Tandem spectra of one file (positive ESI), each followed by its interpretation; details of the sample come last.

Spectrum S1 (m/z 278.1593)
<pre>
84.0444 | 9 (C4H6NO+)
86.0964 | 23 (C5H12N+)
87.0314 | 4
98.0964 | 6 (C6H12N+)
104.0527 | 15
132.1019 | 4 (C6H14NO2+)
133.0316 | 14
140.1069 | 9 (C8H14NO+)
145.0733 | 19
150.0583 | 21
178.1228 | 4 (C11H16NO+)
196.1331 | 13 (C11H18NO2+ loss of CH6O4)
214.1436 | 100 (C11H20NO3+ loss of CH2O2 + H2O)
215.1471 | 6
232.1542 | 29 (C11H22NO4+ loss of CH2O2)
242.1385 | 67 (C12H20NO4+ loss of 2 H2O)
243.1418 | 4
260.1488 | 89 (C12H22NO5+ loss of H2O)
261.1520 | 7
</pre>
Likely formula C12H23NO6 ([M+H]+, ion C12H24NO6+). Eluted at 27 s.

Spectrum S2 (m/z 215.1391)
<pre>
70.0654 | 12 (C4H8N+ pyrrolinium (proline/pyrrolidine immonium))
72.0810 | 50 (C4H10N+ valine immonium)
84.0808 | 7 (C5H10N+)
86.0965 | 7 (C5H12N+)
116.0705 | 100 (C5H10NO2+ loss of C5H9NO)
128.1069 | 7
197.1647 | 7
215.1416 | 10
</pre>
C10H18N2O3, seen as [M+H]+. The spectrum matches Valylproline, C(=O)(O)C1CCCN1C(=O)C(N)C(C)C (MSI level 2). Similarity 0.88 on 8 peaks. Eluted at 27 s.

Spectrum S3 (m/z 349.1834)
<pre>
75.0442 | 11 (C3H7O2+)
85.0284 | 2 (C4H5O2+)
104.1068 | 14
108.0445 | 2
126.0553 | 6
138.0552 | 7
144.0655 | 2
168.0656 | 3
184.0738 | 8 (C9H12O4+•)
186.0761 | 7
203.0528 | 43 (C6H12NaO6+)
204.0553 | 2
204.0872 | 6
349.1820 | 100 (C14H30NaO8+ precursor)
</pre>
[M+Na]+ of C14H30O8: heptaethylene glycol, OCCOCCOCCOCCOCCOCCOCCO. Likely class: Organooxygen compounds. Another ion of the same compound would help confirm this. Eluted at 14 s.

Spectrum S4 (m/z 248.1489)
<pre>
70.0654 | 20 (C4H8N+)
72.0810 | 54 (C4H10N+)
73.0286 | 19 (C3H5O2+)
84.0445 | 37 (C4H6NO+)
86.0965 | 71 (C5H12N+)
88.0393 | 19 (C3H6NO2+)
98.0964 | 17 (C6H12N+)
104.0705 | 28 (C4H10NO2+)
117.0546 | 37 (C5H9O3+)
118.0498 | 17 (C4H8NO3+)
118.0862 | 35 (C5H12NO2+)
128.0705 | 20 (C6H10NO2+)
128.1069 | 21 (C7H14NO+)
132.1018 | 45 (C6H14NO2+)
133.0171 | 18
142.1227 | 28 (C8H16NO+)
144.1019 | 53 (C7H14NO2+)
156.0655 | 36
158.1176 | 18 (C8H16NO2+ loss of C3H6O3)
159.0502 | 16
177.0608 | 18
184.0966 | 45 (C9H14NO3+ loss of C2H8O2)
202.1074 | 65 (C9H16NO4+ loss of C2H6O)
202.1436 | 100 (C10H20NO3+ loss of CH2O2)
212.1278 | 14 (C11H18NO3+ loss of 2 H2O)
220.1180 | 24 (C9H18NO5+ loss of C2H4)
230.1009 | 15
248.1484 | 54 (C11H22NO5+ precursor)
</pre>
Likely formula C11H21NO5 ([M+H]+, ion C11H22NO5+). Likely class: Carboxylic acids and derivatives. Eluted at 28 s.

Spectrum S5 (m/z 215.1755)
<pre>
60.0448 | 2 (C2H6NO+)
69.0701 | 2 (C5H9+)
70.0654 | 3 (C4H8N+)
72.0446 | 6 (C3H6NO+)
72.0810 | 3 (C4H10N+)
84.0809 | 23 (C5H10N+)
86.0965 | 21 (C5H12N+)
88.0757 | 3 (C4H10NO+)
116.0706 | 5 (C5H10NO2+ loss of C6H13N)
126.0913 | 10 (C7H12NO+ loss of C4H11NO)
128.1069 | 25 (C7H14NO+ loss of C4H9NO)
129.1105 | 1
138.1276 | 6 (C9H16N+ loss of C2H7NO2)
145.1335 | 1 (C7H17N2O+ loss of C4H6O)
153.1022 | 12 (C8H13N2O+ loss of C3H10O)
156.1384 | 10 (C9H18NO+ loss of C2H5NO)
174.9913 | 1
197.1648 | 23 (C11H21N2O+ loss of H2O)
198.1683 | 1
215.1755 | 100 (C11H23N2O2+ precursor)
</pre>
Likely formula C11H22N2O2 ([M+H]+, ion C11H23N2O2+). Likely class: Carboxylic acids and derivatives. Eluted at 23 s.
Structure candidates for C11H22N2O2 [M+H]+, most likely first: CCCC(=O)NCCCCCNC(C)=O (in silico) 9%; CC(=O)NCCCCCNC(C)C(C)=O (in silico) 3%; other 88%

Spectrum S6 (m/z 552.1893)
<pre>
185.0420 | 7 (C6H10NaO5+)
203.0524 | 13 (C6H12NaO6+)
226.0687 | 16 (C8H13NNaO5+)
244.0790 | 16 (C8H15NNaO6+)
331.0995 | 5 (C12H20NaO9+)
349.1108 | 5 (C12H22NaO10+)
406.1320 | 70 (C14H25NNaO11+)
407.1356 | 5
552.1896 | 100 (C20H35NNaO15+ precursor)
</pre>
Ion formula C20H35NNaO15+; adduct and structure open. Likely class: Organooxygen compounds. Eluted at 18 s.

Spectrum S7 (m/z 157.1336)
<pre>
58.0656 | 6 (C3H8N+ loss of C5H9NO)
70.0654 | 22 (C4H8N+ loss of C4H9NO)
72.0810 | 18 (C4H10N+ loss of C4H7NO)
85.0761 | 7 (C4H9N2+ loss of C4H8O)
86.0601 | 30 (C4H8NO+ loss of C4H9N)
86.0839 | 50
88.0757 | 11 (C4H10NO+ loss of C4H7N)
96.0807 | 40 (C6H10N+ loss of C2H7NO)
97.0760 | 5 (C5H9N2+ loss of C3H8O)
98.0964 | 22 (C6H12N+ loss of C2H5NO)
112.0756 | 7 (C6H10NO+ loss of C2H7N)
114.0913 | 10 (C6H12NO+ loss of C2H5N)
122.0963 | 16 (C8H12N+ loss of H2O + NH3)
124.0995 | 17
137.1073 | 7
139.1229 | 72 (C8H15N2+ loss of H2O)
140.1069 | 100 (C8H14NO+ loss of NH3)
141.1104 | 4
157.1336 | 46 (C8H17N2O+ precursor)
</pre>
Ion formula C8H17N2O+; adduct and structure open. Eluted at 24 s.

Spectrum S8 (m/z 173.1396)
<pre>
72.0446 | 5 (C3H6NO+)
72.0810 | 8 (C4H10N+)
86.0601 | 5 (C4H8NO+ loss of C3H9N3)
86.0965 | 29 (C5H12N+ loss of C2H5N3O)
87.0441 | 4
88.0757 | 4 (C4H10NO+ loss of C3H7N3)
113.1073 | 43 (C6H13N2+ loss of CH4N2O)
114.0914 | 100 (C6H12NO+ loss of CH5N3)
115.0867 | 17 (C5H11N2O+ loss of C2H6N2)
119.0190 | 5
126.0913 | 10
131.1179 | 8 (C6H15N2O+ loss of CH2N2)
138.0913 | 4
143.1179 | 9
156.1019 | 7
156.1132 | 58 (C7H14N3O+ loss of NH3)
173.1399 | 72 (C7H17N4O+ precursor)
</pre>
Likely formula C7H16N4O ([M+H]+, ion C7H17N4O+). Likely class: Carboxylic acids and derivatives. Eluted at 22 s.
Structure candidates for C7H16N4O [M+H]+, most likely first: Acetylagmatine, CC(=O)NCCCCNC(=N)N 26%; other 74%

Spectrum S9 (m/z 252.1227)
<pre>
88.0757 | 14 (C4H10NO+)
107.0491 | 4
119.0491 | 8 (C8H7O+)
123.0440 | 19 (C7H7O2+)
135.0678 | 46 (C8H9NO+•)
137.0457 | 4
147.0439 | 11 (C9H7O2+)
165.0546 | 22 (C9H9O3+ loss of C4H9NO)
188.1069 | 6 (C12H14NO+ loss of CH2O2 + H2O)
206.1176 | 100 (C12H16NO2+ loss of CH2O2)
207.1210 | 5
252.1227 | 26 (C13H18NO4+ precursor)
</pre>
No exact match. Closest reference: a known compound, CC(CO)NC(Cc1ccc(O)cc1)C(=O)O ([M+H]+ 240.1230), shifted by +12.0000 (+C). (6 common, 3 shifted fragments) So [M+H]+ of C13H17NO4. The link is tentative. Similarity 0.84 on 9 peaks. Eluted at 25 s.

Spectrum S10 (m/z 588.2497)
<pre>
57.0339 | 4 (C3H5O+)
72.0810 | 11 (C4H10N+)
75.0443 | 31 (C3H7O2+)
85.0285 | 11 (C4H5O2+)
97.0284 | 5 (C5H5O2+)
118.0862 | 17 (C5H12NO2+)
127.0389 | 5 (C6H7O3+)
129.0546 | 4 (C6H9O3+)
130.0862 | 9 (C6H12NO2+)
145.0496 | 4 (C6H9O4+)
196.0968 | 7 (C10H14NO3+)
198.1125 | 4 (C10H16NO3+)
216.1231 | 23 (C10H18NO4+)
234.1335 | 8 (C10H20NO5+)
244.1178 | 26 (C11H18NO5+)
262.1282 | 100 (C11H20NO6+)
263.1317 | 5
424.1812 | 20 (C17H30NO11+)
</pre>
Ion formula C23H42NO16+; adduct and structure open. Eluted at 25 s.

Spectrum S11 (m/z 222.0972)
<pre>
84.0444 | 15 (C4H6NO+)
96.0443 | 6 (C5H6NO+)
98.0600 | 7 (C5H8NO+)
126.0549 | 41 (C6H8NO2+ loss of C2H8O4)
132.0654 | 4
138.0549 | 100 (C7H8NO2+ loss of CH8O4)
144.0654 | 26 (C6H10NO3+ loss of C2H6O3)
145.0345 | 7
163.0450 | 7
168.0654 | 22 (C8H10NO3+ loss of 3 H2O)
186.0760 | 14 (C8H12NO4+ loss of 2 H2O)
204.0866 | 12 (C8H14NO5+ loss of H2O)
</pre>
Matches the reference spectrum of N-acetylglucosamine. Formula C8H15NO6, ion [M+H]+, structure C(O)C1OC(O)C(NC(C)=O)C(O)C1O. Alternative with the same formula: N-Acetyl-D-Mannosamine (CC(=O)NC(C=O)C(O)C(O)C(O)CO). Eluted at 20 s.

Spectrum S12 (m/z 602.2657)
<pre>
57.0340 | 6 (C3H5O+)
73.0287 | 4 (C3H5O2+)
75.0443 | 43 (C3H7O2+)
85.0285 | 15 (C4H5O2+)
86.0965 | 16 (C5H12N+)
88.0393 | 4 (C3H6NO2+)
91.0390 | 5 (C3H7O3+)
97.0284 | 8 (C5H5O2+)
127.0390 | 5 (C6H7O3+)
129.0544 | 5 (C6H9O3+)
132.1019 | 17 (C6H14NO2+)
144.1020 | 6 (C7H14NO2+)
145.0494 | 4 (C6H9O4+)
164.1071 | 6 (C10H14NO+)
210.1125 | 27 (C11H16NO3+)
212.1281 | 9 (C11H18NO3+)
230.1387 | 35 (C11H20NO4+)
248.1490 | 9 (C11H22NO5+)
258.1333 | 50 (C12H20NO5+)
276.1437 | 100 (C12H22NO6+)
277.1472 | 4
438.1970 | 31 (C18H32NO11+)
</pre>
Ion formula C24H44NO16+; adduct and structure open. Eluted at 28 s.

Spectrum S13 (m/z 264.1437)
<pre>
86.0964 | 21 (C5H12N+)
98.0964 | 4 (C6H12N+)
122.0712 | 5
126.0371 | 5
131.0576 | 12
132.1018 | 5 (C6H14NO2+)
164.1070 | 5 (C10H14NO+)
175.0277 | 8
182.1175 | 21 (C10H16NO2+ loss of CH6O4)
184.0427 | 5
186.0584 | 37
190.0708 | 4 (C7H12NO5+ loss of C4H10O)
191.0424 | 5
193.0383 | 8
200.0755 | 4
200.1280 | 100 (C10H18NO3+ loss of CH2O2 + H2O)
201.1316 | 5
210.1124 | 6 (C11H16NO3+ loss of 3 H2O)
218.1387 | 25 (C10H20NO4+ loss of CH2O2)
228.0696 | 11
228.1230 | 72 (C11H18NO4+ loss of 2 H2O)
229.1263 | 5
246.0799 | 10
246.1333 | 79 (C11H20NO5+ loss of H2O)
247.1368 | 5
</pre>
Likely formula C11H21NO6 ([M+H]+, ion C11H22NO6+). Eluted at 24 s.
Structure candidates for C11H21NO6 [M+H]+, most likely first: CC(C)CC(NCC(=O)C(O)C(O)CO)C(=O)O 19%; CC(C)CC(NCC1(O)OCC(O)C1O)C(=O)O (in silico) 6%; other 75%

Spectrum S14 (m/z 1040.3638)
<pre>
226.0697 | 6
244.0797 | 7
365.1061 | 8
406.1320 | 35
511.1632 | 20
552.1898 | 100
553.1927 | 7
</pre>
Unassigned. Eluted at 19 s.

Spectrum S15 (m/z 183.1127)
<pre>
72.0810 | 2 (C4H10N+)
87.0441 | 12 (C4H7O2+ loss of C5H8N2)
96.0807 | 3 (C6H10N+ loss of C3H5NO2)
97.0760 | 41 (C5H9N2+ loss of C4H6O2)
98.0964 | 2 (C6H12N+ loss of C3H3NO2)
111.0916 | 5 (C6H11N2+ loss of C3H4O2)
112.0756 | 3 (C6H10NO+ loss of C3H5NO)
126.0298 | 4
137.1072 | 3 (C8H13N2+ loss of CH2O2)
139.1229 | 5 (C8H15N2+ loss of CO2)
140.0164 | 2
140.1069 | 5 (C8H14NO+ loss of HNCO)
155.0563 | 4
183.1128 | 100 (C9H15N2O2+ precursor)
</pre>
Ion formula C9H15N2O2+; adduct and structure open. Eluted at 29 s.

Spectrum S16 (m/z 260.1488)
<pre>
69.0702 | 5 (C5H9+)
72.0810 | 5 (C4H10N+)
84.0445 | 4 (C4H6NO+)
84.0809 | 17 (C5H10N+)
85.0285 | 8 (C4H5O2+)
86.0965 | 55 (C5H12N+)
87.0315 | 10
88.0393 | 7 (C3H6NO2+)
98.0964 | 9 (C6H12N+)
128.1069 | 5 (C7H14NO+)
129.1022 | 5
130.0862 | 4 (C6H12NO2+)
140.1069 | 15 (C8H14NO+)
143.1176 | 4
144.1019 | 7 (C7H14NO2+)
145.0733 | 30
156.1020 | 7 (C8H14NO2+)
157.1336 | 19
163.0278 | 5
178.1226 | 6 (C11H16NO+ loss of CH6O4)
189.0070 | 6
196.1330 | 16 (C11H18NO2+ loss of CH2O2 + H2O)
214.1437 | 100 (C11H20NO3+ loss of CH2O2)
215.1468 | 4
224.1282 | 5 (C12H18NO3+ loss of 2 H2O)
232.1543 | 17 (C11H22NO4+ loss of CO)
242.1385 | 61 (C12H20NO4+ loss of H2O)
260.1489 | 37 (C12H22NO5+ precursor)
</pre>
Ion formula C12H22NO5+; adduct and structure open. Eluted at 27 s.

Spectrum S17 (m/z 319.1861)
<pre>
70.0654 | 11 (C4H8N+)
72.0810 | 32 (C4H10N+)
85.0761 | 6 (C4H9N2+)
86.0965 | 32 (C5H12N+)
96.0807 | 10 (C6H10N+)
98.0964 | 7 (C6H12N+)
112.0756 | 46 (C6H10NO+)
114.0913 | 8 (C6H12NO+)
122.0964 | 8 (C8H12N+)
124.0757 | 7 (C7H10NO+)
139.1228 | 10 (C8H15N2+)
140.1069 | 100 (C8H14NO+)
141.0658 | 10 (C6H9N2O2+)
154.0862 | 17 (C8H12NO2+)
157.1335 | 17 (C8H17N2O+)
171.1491 | 12 (C9H19N2O+)
172.0967 | 25 (C8H14NO3+)
173.1284 | 9 (C8H17N2O2+)
185.1648 | 7 (C10H21N2O+)
188.0917 | 9 (C8H14NO4+)
189.0070 | 9
190.1073 | 29 (C8H16NO4+)
199.0964 | 7 (C10H15O4+)
199.1439 | 7 (C10H19N2O2+)
214.1074 | 15 (C10H16NO4+)
283.1647 | 78 (C14H23N2O4+ loss of 2 H2O)
301.1750 | 57 (C14H25N2O5+ loss of H2O)
319.1861 | 71 (C14H27N2O6+ precursor)
</pre>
Ion formula probably C14H27N2O6+. Eluted at 27 s.

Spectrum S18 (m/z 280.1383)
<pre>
72.0810 | 24 (C4H10N+)
84.0445 | 7 (C4H6NO+)
84.0809 | 10 (C5H10N+)
85.0285 | 7 (C4H5O2+)
99.0441 | 6 (C5H7O2+)
102.0913 | 4 (C5H12NO+)
117.0545 | 6 (C5H9O3+)
118.0862 | 21 (C5H12NO2+)
126.0549 | 16 (C6H8NO2+)
130.0862 | 17 (C6H12NO2+)
138.0549 | 31 (C7H8NO2+)
144.0656 | 7 (C6H10NO3+)
146.0810 | 5 (C6H12NO3+)
150.0914 | 13 (C9H12NO+)
163.0277 | 6
168.0654 | 8 (C8H10NO3+)
186.0761 | 7 (C8H12NO4+ loss of C3H10O3)
189.0434 | 5
191.0226 | 8
196.0968 | 38 (C10H14NO3+ loss of CH8O4)
198.1125 | 9 (C10H16NO3+ loss of CH6O4)
204.0866 | 11 (C8H14NO5+ loss of C3H8O2)
216.1231 | 56 (C10H18NO4+ loss of CH2O2 + H2O)
234.1336 | 15 (C10H20NO5+ loss of CH2O2)
244.1178 | 50 (C11H18NO5+ loss of 2 H2O)
262.1282 | 100 (C11H20NO6+ loss of H2O)
263.1313 | 6
280.1388 | 9 (C11H22NO7+ precursor)
</pre>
Likely formula C11H21NO7 ([M+H]+, ion C11H22NO7+). Likely class: Carboxylic acids and derivatives. Eluted at 21 s.
Structure candidates for C11H21NO7 [M+H]+, most likely first: N-(1-Deoxy-1-fructosyl)valine, CC(C)C(NCC1(O)OC(CO)C(O)C1O)C(=O)O 15%; CC(C)C(NCC(=O)C(O)C(O)C(O)CO)C(=O)O 8%; N-(1-deoxy-fructopyranos-1-yl)-valine betaine, CC(C)C(NCC1(O)OCC(O)C(O)C1O)C(=O)O 7%; other 70%

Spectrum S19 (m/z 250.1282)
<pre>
72.0810 | 13 (C4H10N+)
84.0808 | 12 (C5H10N+)
84.9597 | 8
87.0441 | 9 (C4H7O2+)
88.0757 | 28 (C4H10NO+)
98.0600 | 8 (C5H8NO+)
117.0546 | 9 (C5H9O3+)
126.0549 | 11 (C6H8NO2+)
131.0557 | 16
134.0812 | 8 (C5H12NO3+)
138.0549 | 25 (C7H8NO2+)
149.0659 | 15
159.0502 | 58
160.0516 | 19
168.1019 | 14 (C9H14NO2+ loss of CH6O4)
173.0658 | 7
175.0278 | 12
177.0607 | 70
178.0621 | 25
179.0577 | 9
186.1124 | 55 (C9H16NO3+ loss of CH2O2 + H2O)
193.0383 | 12
196.0966 | 16 (C10H14NO3+ loss of 3 H2O)
204.1232 | 16 (C9H18NO4+ loss of CH2O2)
214.1073 | 53 (C10H16NO4+ loss of 2 H2O)
231.0717 | 13
232.1179 | 100 (C10H18NO5+ loss of H2O)
250.1281 | 15 (C10H20NO6+ precursor)
</pre>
Ion formula C10H20NO6+; adduct and structure open. Eluted at 21 s.

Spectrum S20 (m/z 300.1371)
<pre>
70.0654 | 14 (C4H8N+)
84.0809 | 5 (C5H10N+)
85.0761 | 54 (C4H9N2+)
88.0216 | 34 (C3H6NS+)
89.0597 | 4
95.0491 | 10 (C6H7O+)
110.0600 | 7 (C6H8NO+)
117.0481 | 100 (C4H9N2S+)
120.0807 | 4 (C8H10N+)
124.0757 | 49 (C7H10NO+)
125.0056 | 28 (C6H5OS+)
126.0913 | 5 (C7H12NO+)
129.0480 | 7 (C5H9N2S+)
138.0913 | 7 (C8H12NO+)
153.0368 | 17 (C8H9OS+)
170.0634 | 25 (C8H12NOS+)
211.0900 | 17 (C10H15N2OS+ loss of C3H7NO2)
256.1476 | 11 (C12H22N3OS+ loss of CO2)
300.1416 | 12
</pre>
Likely formula C13H21N3O3S ([M+H]+, ion C13H22N3O3S+). Eluted at 28 s.

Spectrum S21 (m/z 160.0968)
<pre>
59.0496 | 4 (C3H7O+)
61.0288 | 7 (C2H5O2+ loss of C5H9NO)
70.0654 | 31 (C4H8N+ loss of C3H6O3)
72.0810 | 14 (C4H10N+ loss of C3H4O3)
73.0286 | 5 (C3H5O2+ loss of C4H9NO)
74.0602 | 7 (C3H8NO+ loss of C4H6O2)
82.0652 | 16 (C5H8N+ loss of C2H6O3)
83.0492 | 5 (C5H7O+ loss of C2H7NO2)
87.0441 | 9 (C4H7O2+ loss of C3H7NO)
98.0600 | 17 (C5H8NO+ loss of C2H6O2)
99.0440 | 15 (C5H7O2+ loss of C2H7NO)
100.0756 | 100 (C5H10NO+ loss of C2H4O2)
116.0705 | 42 (C5H10NO2+ loss of C2H4O)
117.0545 | 14 (C5H9O3+ loss of C2H5N)
124.0756 | 5 (C7H10NO+ loss of 2 H2O)
132.1019 | 5 (C6H14NO2+ loss of CO)
142.0862 | 25 (C7H12NO2+ loss of H2O)
160.0968 | 74 (C7H14NO3+ precursor)
</pre>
Ion formula C7H14NO3+; adduct and structure open. Eluted at 23 s.

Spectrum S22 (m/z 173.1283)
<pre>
72.0446 | 5 (C3H6NO+)
72.0810 | 18 (C4H10N+)
86.0965 | 11 (C5H12N+ loss of C3H5NO2)
113.1073 | 5 (C6H13N2+ loss of C2H4O2)
114.0913 | 100 (C6H12NO+ loss of C2H5NO)
131.1179 | 52 (C6H15N2O+ loss of C2H2O)
173.1284 | 9 (C8H17N2O2+ precursor)
</pre>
Putatively N-(4-acetamidobutyl)acetamide (C8H16N2O2, [M+H]+): N(CCCCNC(C)=O)C(C)=O A positional isomer or stereoisomer could give the same spectrum. (Organic acids and derivatives > Carboxylic acids and derivatives). Eluted at 29 s.

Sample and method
Species: Homo sapiens
MS platform: Q Exactive
Study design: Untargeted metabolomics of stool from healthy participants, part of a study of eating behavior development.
Clinical group: healthy
Method: C18 RP-UHPLC, Q Exactive, positive mode
Extract: ethanol-water (9:1)
Material: stool
Study: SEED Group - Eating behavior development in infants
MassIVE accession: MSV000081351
